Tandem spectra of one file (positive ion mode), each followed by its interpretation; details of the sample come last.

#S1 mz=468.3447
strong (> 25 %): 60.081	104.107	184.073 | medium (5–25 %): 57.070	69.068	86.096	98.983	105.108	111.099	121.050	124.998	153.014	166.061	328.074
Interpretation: Ion formula C23H51NO6P+; adduct and structure open. Likely class: Glycerophospholipids. Possibly formed in the source. (p = 1.00). RT = 1.8 min.
Peaks: 57.070: C4H9+; 60.081: C3H10N+; 86.096: C5H12N+; 98.983: H4O4P+; 104.107: C5H14NO+; 166.061: C5H13NO3P+; 184.073: C5H15NO4P+

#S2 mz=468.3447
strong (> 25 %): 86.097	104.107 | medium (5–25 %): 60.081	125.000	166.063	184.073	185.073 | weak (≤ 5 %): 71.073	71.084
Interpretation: Ion formula C23H51NO6P+; adduct and structure open. Likely class: Glycerophospholipids. Possibly formed in the source. (p = 1.00). RT = 1.8 min.
Peaks: 60.081: C3H10N+; 86.097: C5H12N+; 104.107: C5H14NO+; 125.000: C2H6O4P+; 166.063: C5H13NO3P+; 184.073: C5H15NO4P+

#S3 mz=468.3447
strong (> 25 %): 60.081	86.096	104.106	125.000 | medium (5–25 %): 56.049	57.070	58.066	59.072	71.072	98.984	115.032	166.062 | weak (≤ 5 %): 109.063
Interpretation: Ion formula C23H51NO6P+; adduct and structure open. Possibly formed in the source. (p = 1.00). RT = 1.8 min.
Peaks: 56.049: C3H6N+; 57.070: C4H9+; 60.081: C3H10N+; 86.096: C5H12N+; 98.984: H4O4P+; 104.106: C5H14NO+; 109.063: C7H9O+; 125.000: C2H6O4P+; 166.062: C5H13NO3P+

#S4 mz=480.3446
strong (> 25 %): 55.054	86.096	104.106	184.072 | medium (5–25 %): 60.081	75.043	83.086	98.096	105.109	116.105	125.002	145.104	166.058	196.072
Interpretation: Ion formula C24H51NO6P+; adduct and structure open. Likely class: Glycerophospholipids. (p = 1.00). RT = 1.8 min.
Peaks: 55.054: C4H7+; 60.081: C3H10N+; 75.043: C3H7O2+; 86.096: C5H12N+; 98.096: C6H12N+; 104.106: C5H14NO+; 184.072: C5H15NO4P+; 196.072: C6H15NO4P+

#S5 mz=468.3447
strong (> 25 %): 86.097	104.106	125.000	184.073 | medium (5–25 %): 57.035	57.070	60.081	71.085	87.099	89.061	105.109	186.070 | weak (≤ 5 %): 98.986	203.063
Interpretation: Ion formula C23H51NO6P+; adduct and structure open. Likely class: Glycerophospholipids. Possibly formed in the source. (p = 1.00). RT = 1.8 min.
Peaks: 57.070: C4H9+; 60.081: C3H10N+; 71.085: C5H11+; 86.097: C5H12N+; 104.106: C5H14NO+; 125.000: C2H6O4P+; 184.073: C5H15NO4P+

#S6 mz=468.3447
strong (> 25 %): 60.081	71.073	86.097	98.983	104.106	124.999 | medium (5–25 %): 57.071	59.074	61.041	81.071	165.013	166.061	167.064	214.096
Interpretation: Ion formula C23H51NO6P+; adduct and structure open. Possibly formed in the source. (p = 1.00). RT = 1.8 min.
Peaks: 60.081: C3H10N+; 104.106: C5H14NO+; 124.999: C2H6O4P+

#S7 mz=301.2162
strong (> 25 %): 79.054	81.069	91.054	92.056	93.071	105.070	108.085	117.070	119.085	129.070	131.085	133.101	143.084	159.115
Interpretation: Ion formula C20H29O2+; adduct and structure open. (p = 1.00). RT = 1.8 min.
Peaks: 79.054: C6H7+; 81.069: C6H9+; 91.054: C7H7+; 105.070: C8H9+; 117.070: C9H9+; 119.085: C9H11+; 129.070: C10H9+; 131.085: C10H11+; 133.101: C10H13+

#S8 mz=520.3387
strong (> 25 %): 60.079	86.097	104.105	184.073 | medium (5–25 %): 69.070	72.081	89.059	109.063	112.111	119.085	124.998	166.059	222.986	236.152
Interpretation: Lipid: LPC 18:2 (C26H50NO7P, [M+H]+). Double-bond position and branching are not determined. RT = 1.9 min.
Peaks: 69.070: C5H9+; 72.081: C4H10N+; 86.097: C5H12N+; 119.085: C9H11+; 184.073: C5H15NO4P+

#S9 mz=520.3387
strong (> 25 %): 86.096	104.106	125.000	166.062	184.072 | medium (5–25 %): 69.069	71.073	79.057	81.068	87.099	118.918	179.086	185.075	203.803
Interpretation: [M+H]+ of LPC 18:2, C26H50NO7P (rule-based lipid annotation). The chain is known only by its carbons and double bonds. RT = 1.9 min.
Peaks: 69.069: C5H9+; 86.096: C5H12N+; 104.106: C5H14NO+; 125.000: C2H6O4P+; 166.062: C5H13NO3P+; 184.072: C5H15NO4P+

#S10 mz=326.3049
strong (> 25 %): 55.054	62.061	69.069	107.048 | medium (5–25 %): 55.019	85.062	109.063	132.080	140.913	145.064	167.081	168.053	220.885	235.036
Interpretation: Lipid: NAE 18:1 (C20H39NO2, [M+H]+). Double-bond position and branching are not determined. RT = 1.9 min.
Peaks: 55.054: C4H7+; 62.061: C2H8NO+; 107.048: C7H7O+

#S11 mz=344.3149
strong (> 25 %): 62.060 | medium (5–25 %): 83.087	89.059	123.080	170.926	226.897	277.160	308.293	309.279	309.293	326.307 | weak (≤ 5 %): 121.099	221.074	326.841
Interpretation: C20H42NO3+; most likely C20H41NO3 as [M+H]+. No structure assigned. (p = 0.96). RT = 1.9 min.
Possible structures for C20H41NO3 [M+H]+ (probability): 7-hydroxy-N-(2-hydroxyethyl)octadecanamide, CCCCCCCCCCCC(O)CCCCCC(=O)NCCO 0.19; 12-hydroxy-N-(2-hydroxyethyl)octadecanamide, CCCCCCC(O)CCCCCCCCCCC(=O)NCCO 0.16; 10-hydroxy-N-(2-hydroxyethyl)octadecanamide, CCCCCCCCC(O)CCCCCCCCC(=O)NCCO 0.16; 18-hydroxy-N-(2-hydroxyethyl)octadecanamide, O=C(CCCCCCCCCCCCCCCCCO)NCCO 0.07; other 0.42
Peaks: 62.060: C2H8NO+; 123.080: C8H11O+; 308.293: C20H38NO+; 309.279: C20H37O2+

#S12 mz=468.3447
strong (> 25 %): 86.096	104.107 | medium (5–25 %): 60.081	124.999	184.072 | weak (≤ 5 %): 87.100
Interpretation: Ion formula C23H51NO6P+; adduct and structure open. Likely class: Glycerophospholipids. Possibly formed in the source. (p = 1.00). RT = 1.9 min.
Peaks: 60.081: C3H10N+; 86.096: C5H12N+; 104.107: C5H14NO+; 124.999: C2H6O4P+; 184.072: C5H15NO4P+

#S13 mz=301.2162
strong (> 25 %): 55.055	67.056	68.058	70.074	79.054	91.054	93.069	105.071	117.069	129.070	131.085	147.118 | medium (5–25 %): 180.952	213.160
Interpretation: Ion formula C20H29O2+; adduct and structure open. (p = 1.00). RT = 1.9 min.
Peaks: 55.055: C4H7+; 79.054: C6H7+; 91.054: C7H7+; 117.069: C9H9+; 129.070: C10H9+; 131.085: C10H11+

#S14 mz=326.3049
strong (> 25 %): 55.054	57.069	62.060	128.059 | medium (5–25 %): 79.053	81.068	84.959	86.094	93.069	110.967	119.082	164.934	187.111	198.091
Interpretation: [M+H]+ of NAE 18:1, C20H39NO2 (rule-based lipid annotation). The chain is known only by its carbons and double bonds. RT = 1.9 min.
Peaks: 55.054: C4H7+; 57.069: C4H9+; 62.060: C2H8NO+; 79.053: C6H7+; 93.069: C7H9+

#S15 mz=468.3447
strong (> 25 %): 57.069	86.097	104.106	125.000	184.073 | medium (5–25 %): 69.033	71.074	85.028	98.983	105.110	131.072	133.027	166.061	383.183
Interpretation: Ion formula C23H51NO6P+; adduct and structure open. Likely class: Glycerophospholipids. Possibly formed in the source. (p = 1.00). RT = 1.9 min.
Peaks: 57.069: C4H9+; 69.033: C4H5O+; 85.028: C4H5O2+; 86.097: C5H12N+; 98.983: H4O4P+; 104.106: C5H14NO+; 125.000: C2H6O4P+; 133.027: C8H5O2+; 184.073: C5H15NO4P+

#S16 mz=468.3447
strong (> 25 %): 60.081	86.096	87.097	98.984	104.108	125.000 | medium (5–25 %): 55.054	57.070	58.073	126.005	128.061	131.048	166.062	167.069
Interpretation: Ion formula C23H51NO6P+; adduct and structure open. Likely class: Glycerophospholipids. Possibly formed in the source. (p = 1.00). RT = 1.9 min.
Peaks: 55.054: C4H7+; 57.070: C4H9+; 60.081: C3H10N+; 86.096: C5H12N+; 98.984: H4O4P+; 125.000: C2H6O4P+; 166.062: C5H13NO3P+; 167.069: C9H11O3+

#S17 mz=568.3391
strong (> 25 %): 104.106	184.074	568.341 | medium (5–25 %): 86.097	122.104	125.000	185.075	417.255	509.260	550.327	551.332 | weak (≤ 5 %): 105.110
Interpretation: Lipid: LPC 22:6 (C30H50NO7P, [M+H]+). RT = 1.9 min.
Peaks: 86.097: C5H12N+; 104.106: C5H14NO+; 125.000: C2H6O4P+; 184.074: C5H15NO4P+; 417.255: C25H38O3P+; 550.327: C30H49NO6P+; 568.341: C30H51NO7P+ (precursor)

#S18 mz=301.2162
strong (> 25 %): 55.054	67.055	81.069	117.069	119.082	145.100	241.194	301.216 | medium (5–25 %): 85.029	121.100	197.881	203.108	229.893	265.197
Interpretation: Ion formula C20H29O2+; adduct and structure open. (p = 1.00). RT = 1.9 min.
Peaks: 55.054: C4H7+; 67.055: C5H7+; 81.069: C6H9+; 117.069: C9H9+; 121.100: C9H13+; 145.100: C11H13+; 241.194: C18H25+; 301.216: C20H29O2+ (precursor)

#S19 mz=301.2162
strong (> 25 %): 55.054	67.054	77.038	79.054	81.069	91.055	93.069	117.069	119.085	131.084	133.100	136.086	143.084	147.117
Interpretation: Ion formula C20H29O2+; adduct and structure open. (p = 1.00). RT = 1.9 min.
Peaks: 55.054: C4H7+; 67.054: C5H7+; 77.038: C6H5+; 79.054: C6H7+; 91.055: C7H7+; 93.069: C7H9+; 117.069: C9H9+; 119.085: C9H11+; 133.100: C10H13+

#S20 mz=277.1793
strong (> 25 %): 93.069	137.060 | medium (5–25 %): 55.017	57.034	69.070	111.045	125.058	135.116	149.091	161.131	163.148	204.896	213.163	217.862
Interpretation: Ion formula C17H25O3+; adduct and structure open. (p = 0.99). RT = 1.9 min.
Peaks: 55.017: C3H3O+; 69.070: C5H9+; 93.069: C7H9+; 135.116: C10H15+; 137.060: C8H9O2+; 163.148: C12H19+; 213.163: C16H21+

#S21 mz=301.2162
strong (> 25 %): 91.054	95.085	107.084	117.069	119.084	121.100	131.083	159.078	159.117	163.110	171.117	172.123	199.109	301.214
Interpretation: Ion formula C20H29O2+; adduct and structure open. (p = 1.00). RT = 2.0 min.
Peaks: 91.054: C7H7+; 95.085: C7H11+; 107.084: C8H11+; 117.069: C9H9+; 121.100: C9H13+; 159.117: C12H15+; 163.110: C11H15O+; 171.117: C13H15+; 172.123: C13H16+•; 301.214: C20H29O2+ (precursor)

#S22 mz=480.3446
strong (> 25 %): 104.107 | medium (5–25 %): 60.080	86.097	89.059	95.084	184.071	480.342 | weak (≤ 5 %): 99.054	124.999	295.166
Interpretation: C24H51NO6P+; most likely C24H50NO6P as [M+H]+. No structure assigned. Likely class: Glycerophospholipids. (p = 0.92). RT = 2.0 min.
Peaks: 60.080: C3H10N+; 86.097: C5H12N+; 95.084: C7H11+; 104.107: C5H14NO+; 124.999: C2H6O4P+; 295.166: C13H28O5P+; 480.342: C24H51NO6P+ (precursor)

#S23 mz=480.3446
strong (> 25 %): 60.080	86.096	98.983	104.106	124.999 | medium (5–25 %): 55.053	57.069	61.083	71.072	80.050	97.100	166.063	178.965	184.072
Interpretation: Ion formula C24H51NO6P+; adduct and structure open. (p = 1.00). RT = 2.0 min.
Peaks: 55.053: C4H7+; 57.069: C4H9+; 60.080: C3H10N+; 80.050: C5H6N+; 86.096: C5H12N+; 98.983: H4O4P+; 104.106: C5H14NO+; 124.999: C2H6O4P+; 166.063: C5H13NO3P+; 184.072: C5H15NO4P+

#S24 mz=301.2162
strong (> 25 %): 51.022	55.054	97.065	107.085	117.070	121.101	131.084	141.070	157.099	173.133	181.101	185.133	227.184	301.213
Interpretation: Ion formula C20H29O2+; adduct and structure open. (p = 0.99). RT = 2.2 min.
Peaks: 51.022: C4H3+; 55.054: C4H7+; 97.065: C6H9O+; 107.085: C8H11+; 117.070: C9H9+; 121.101: C9H13+; 141.070: C11H9+; 173.133: C13H17+; 185.133: C14H17+; 301.213: C20H29O2+ (precursor)

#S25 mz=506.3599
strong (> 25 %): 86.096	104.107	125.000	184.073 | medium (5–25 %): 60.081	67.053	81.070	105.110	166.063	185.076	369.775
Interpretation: C26H53NO6P+; most likely C26H52NO6P as [M+H]+. No structure assigned. Likely class: Glycerophospholipids. (p = 0.92). RT = 2.2 min.
Peaks: 60.081: C3H10N+; 67.053: C5H7+; 81.070: C6H9+; 86.096: C5H12N+; 104.107: C5H14NO+; 125.000: C2H6O4P+; 184.073: C5H15NO4P+

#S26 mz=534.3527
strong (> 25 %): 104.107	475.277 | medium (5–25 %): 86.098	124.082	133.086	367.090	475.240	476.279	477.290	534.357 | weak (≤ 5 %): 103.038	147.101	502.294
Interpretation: C25H54NNaO7P+; most likely C25H54NO7P as [M+Na]+. No structure assigned. Likely class: Glycerophospholipids. (p = 0.95). RT = 2.2 min.
Possible structures for C25H54NO7P [M+Na]+ (probability): 1-O-(2-methoxyhexadecyl)-glycerol-3-phosphocholine, CCCCCCCCCCCCCCC(COCC(O)COP(=O)([O-])OCC[N+](C)(C)C)OC 0.30; CCCCCCCCCCCCCCCC(C)(O)OCC(O)COP(=O)([O-])OCC[N+](C)(C)C 0.06; CCCCCCCCCCCCCCC(O)COCC(COP(=O)([O-])OCC[N+](C)(C)C)OC 0.06; other 0.58
Peaks: 103.038: C4H7O3+; 104.107: C5H14NO+; 147.101: C7H15O3+; 475.277: C22H45NaO7P+; 534.357: C25H54NNaO7P+ (precursor)

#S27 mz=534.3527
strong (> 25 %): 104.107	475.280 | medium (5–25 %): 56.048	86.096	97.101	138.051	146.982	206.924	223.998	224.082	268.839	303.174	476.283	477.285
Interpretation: C25H54NNaO7P+; most likely C25H54NO7P as [M+Na]+. No structure assigned. Likely class: Glycerophospholipids. (p = 0.90). RT = 2.2 min.
Possible structures for C25H54NO7P [M+Na]+ (probability): 1-O-(2-methoxyhexadecyl)-glycerol-3-phosphocholine, CCCCCCCCCCCCCCC(COCC(O)COP(=O)([O-])OCC[N+](C)(C)C)OC 0.30; CCCCCCCCCCCCCCCC(C)(O)OCC(O)COP(=O)([O-])OCC[N+](C)(C)C 0.06; CCCCCCCCCCCCCCC(O)COCC(COP(=O)([O-])OCC[N+](C)(C)C)OC 0.06; other 0.58
Peaks: 56.048: C3H6N+; 86.096: C5H12N+; 97.101: C7H13+; 104.107: C5H14NO+; 146.982: C2H5NaO4P+; 475.280: C22H45NaO7P+

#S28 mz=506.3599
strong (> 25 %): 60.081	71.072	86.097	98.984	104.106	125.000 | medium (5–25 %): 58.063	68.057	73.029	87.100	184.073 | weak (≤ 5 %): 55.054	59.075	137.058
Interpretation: C26H53NO6P+; most likely C26H52NO6P as [M+H]+. No structure assigned. Likely class: Glycerophospholipids. (p = 0.91). RT = 2.2 min.
Peaks: 55.054: C4H7+; 60.081: C3H10N+; 73.029: C3H5O2+; 86.097: C5H12N+; 98.984: H4O4P+; 104.106: C5H14NO+; 125.000: C2H6O4P+; 184.073: C5H15NO4P+

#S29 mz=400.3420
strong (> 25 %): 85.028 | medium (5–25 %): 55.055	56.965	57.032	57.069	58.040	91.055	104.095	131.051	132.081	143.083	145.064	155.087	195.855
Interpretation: Ion formula C23H46NO4+; adduct and structure open. Likely class: Fatty Acyls. (p = 1.00). RT = 2.3 min.
Peaks: 57.032: C3H5O+; 57.069: C4H9+; 85.028: C4H5O2+; 91.055: C7H7+; 145.064: C10H9O+

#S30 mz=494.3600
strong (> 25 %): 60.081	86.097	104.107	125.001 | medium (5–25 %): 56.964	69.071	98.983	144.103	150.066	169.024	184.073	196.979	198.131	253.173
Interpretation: [M+H]+ of LPC O-17:1, C25H52NO6P. (p = 0.93). RT = 2.3 min.
Peaks: 60.081: C3H10N+; 86.097: C5H12N+; 104.107: C5H14NO+; 150.066: C9H10O2+•; 184.073: C5H15NO4P+

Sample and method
Organism: Tunicata
MS platform: 6545 Q-TOF LC/MS
Preparation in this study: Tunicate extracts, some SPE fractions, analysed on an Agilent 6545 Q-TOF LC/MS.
Method: Agilent 6545 Q-TOF LC/MS
Material: tunicate
Project: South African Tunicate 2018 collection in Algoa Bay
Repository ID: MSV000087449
